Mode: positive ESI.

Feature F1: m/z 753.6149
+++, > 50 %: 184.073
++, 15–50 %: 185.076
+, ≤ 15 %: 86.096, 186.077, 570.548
Unknown. It comes off at 38.6 min.

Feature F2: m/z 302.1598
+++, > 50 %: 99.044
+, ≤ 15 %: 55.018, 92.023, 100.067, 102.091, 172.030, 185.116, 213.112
Ion C14H24NO6+, likely [M+NH4]+ of C14H20O6; structure open. It comes off at 38.6 min.
Peaks: 213.112 C11H17O4+ (C3H7NO2 lost); 185.116 C10H17O3+ (C4H7NO3 lost); 99.044 C5H7O2+; 55.018 C3H3O+

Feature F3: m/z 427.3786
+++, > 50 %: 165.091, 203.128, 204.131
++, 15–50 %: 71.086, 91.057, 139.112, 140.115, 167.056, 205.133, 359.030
Ion C26H51O4+, likely [M+H]+ of C26H50O4; structure open. It comes off at 38.5 min.
Possible structures for C26H50O4 [M+H]+ (probability): 25% Dioctyl sebacate, CCCCCCCCOC(=O)CCCCCCCCC(=O)OCCCCCCCC; 22% bis (2ethylhexyl) sebacate, CCCCC(CC)COC(=O)CCCCCCCCC(=O)OCC(CC)CCCC; 4% bis(6-methylheptyl) decanedioate, CC(C)CCCCCOC(=O)CCCCCCCCC(=O)OCCCCCC(C)C; 49% other
Peaks: 203.128 C10H19O4+; 165.091 C10H13O2+; 139.112 C9H15O+; 71.086 C5H11+

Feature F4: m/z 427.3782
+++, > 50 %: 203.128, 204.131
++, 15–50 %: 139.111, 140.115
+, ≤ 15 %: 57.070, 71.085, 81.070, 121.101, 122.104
Ion C26H51O4+, likely [M+H]+ of C26H50O4; structure open. Class: Fatty Acyls. It comes off at 38.5 min.
Possible structures for C26H50O4 [M+H]+ (probability): 30% bis (2ethylhexyl) sebacate, CCCCC(CC)COC(=O)CCCCCCCCC(=O)OCC(CC)CCCC; 18% Dioctyl sebacate, CCCCCCCCOC(=O)CCCCCCCCC(=O)OCCCCCCCC; 5% bis(6-methylheptyl) decanedioate, CC(C)CCCCCOC(=O)CCCCCCCCC(=O)OCCCCCC(C)C; 4% bis(2-ethylhexyl) 2-ethyloctanedioate, CCCCC(CC)COC(=O)CCCCCC(CC)C(=O)OCC(CC)CCCC; 43% other
Peaks: 203.128 C10H19O4+; 139.111 C9H15O+; 121.101 C9H13+; 81.070 C6H9+; 71.085 C5H11+; 57.070 C4H9+

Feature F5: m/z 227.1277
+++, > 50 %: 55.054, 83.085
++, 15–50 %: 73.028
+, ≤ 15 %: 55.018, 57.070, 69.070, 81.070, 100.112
Composition C12H19O4+; not identified further. It comes off at 38.6 min.
Peaks: 83.085 C6H11+ (C6H8O4 lost); 73.028 C3H5O2+ (C9H14O2 lost); 69.070 C5H9+ (C7H10O4 lost); 55.054 C4H7+ (C8H12O4 lost); 55.018 C3H3O+ (C9H16O3 lost)

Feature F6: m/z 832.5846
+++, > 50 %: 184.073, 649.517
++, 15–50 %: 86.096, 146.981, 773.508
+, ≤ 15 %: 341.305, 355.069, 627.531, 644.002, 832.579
Composition C46H84NNaO8P+; not identified further. Class: Glycerophospholipids. It comes off at 38.6 min.
Peaks: 832.579 C46H84NNaO8P+ (precursor); 773.508 C43H75NaO8P+ (C3H9N lost); 146.981 C2H5NaO4P+; 86.096 C5H12N+

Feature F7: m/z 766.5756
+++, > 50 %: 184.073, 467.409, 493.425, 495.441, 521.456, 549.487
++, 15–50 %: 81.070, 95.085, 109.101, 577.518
[M+H]+ of PC O-36:5, C44H80NO7P (rule-based lipid annotation). Only the total of carbons and double bonds is known. It comes off at 38.6 min.
Peaks: 577.518 C37H69O4+ (C7H12NO3P lost); 549.487 C35H65O4+; 521.456 C33H61O4+; 495.441 C31H59O4+; 493.425 C31H57O4+; 467.409 C29H55O4+; 184.073 C5H15NO4P+; 109.101 C8H13+; 95.085 C7H11+; 81.070 C6H9+

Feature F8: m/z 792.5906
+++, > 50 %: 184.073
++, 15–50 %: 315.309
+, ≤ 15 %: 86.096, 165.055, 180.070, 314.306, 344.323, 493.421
Lipid: PC O-38:6 (C46H82NO7P, [M+H]+). Only the total of carbons and double bonds is known. It comes off at 38.5 min.
Peaks: 184.073 C5H15NO4P+; 86.096 C5H12N+

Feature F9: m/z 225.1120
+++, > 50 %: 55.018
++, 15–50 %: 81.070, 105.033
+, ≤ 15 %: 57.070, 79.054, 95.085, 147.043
Composition C12H17O4+; not identified further. It comes off at 38.6 min.
Peaks: 147.043 C9H7O2+ (C3H10O2 lost); 105.033 C7H5O+ (C5H12O3 lost); 95.085 C7H11+ (C5H6O4 lost); 81.070 C6H9+ (C6H8O4 lost); 79.054 C6H7+ (C6H10O4 lost); 55.018 C3H3O+ (C9H14O3 lost)

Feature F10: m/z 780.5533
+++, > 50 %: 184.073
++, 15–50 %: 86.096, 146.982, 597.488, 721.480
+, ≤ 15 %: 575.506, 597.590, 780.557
Composition C42H80NNaO8P+; not identified further. Class: Glycerophospholipids. It comes off at 38.5 min.
Peaks: 780.557 C42H80NNaO8P+ (precursor); 597.488 C39H65O4+ (C3H15NNaO4P lost); 575.506 C40H65NO+•; 146.982 C2H5NaO4P+; 86.096 C5H12N+

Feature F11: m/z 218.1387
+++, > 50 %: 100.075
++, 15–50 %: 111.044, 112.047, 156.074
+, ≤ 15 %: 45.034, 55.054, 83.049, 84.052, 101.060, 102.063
Composition C10H20NO4+; not identified further. It comes off at 38.6 min.
Peaks: 111.044 C6H7O2+ (C4H13NO2 lost); 101.060 C5H9O2+ (C5H11NO2 lost); 100.075 C5H10NO+ (C5H10O3 lost); 83.049 C5H7O+ (C5H13NO3 lost); 55.054 C4H7+ (C6H13NO4 lost); 45.034 C2H5O+ (C8H15NO3 lost)

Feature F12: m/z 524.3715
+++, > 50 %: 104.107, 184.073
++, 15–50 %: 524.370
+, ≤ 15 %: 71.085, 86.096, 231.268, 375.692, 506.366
lysophosphatidylcholine; LPC 18:0; C26H54NO7P; [M+H]+. The spectrum gives chain length, not branching or attachment site. It comes off at 38.6 min.
Peaks: 524.370 C26H55NO7P+ (precursor); 184.073 C5H15NO4P+; 104.107 C5H14NO+; 86.096 C5H12N+

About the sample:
Organism: Homo sapiens
Mass spectrometer: Orbitrap Eclipse
Study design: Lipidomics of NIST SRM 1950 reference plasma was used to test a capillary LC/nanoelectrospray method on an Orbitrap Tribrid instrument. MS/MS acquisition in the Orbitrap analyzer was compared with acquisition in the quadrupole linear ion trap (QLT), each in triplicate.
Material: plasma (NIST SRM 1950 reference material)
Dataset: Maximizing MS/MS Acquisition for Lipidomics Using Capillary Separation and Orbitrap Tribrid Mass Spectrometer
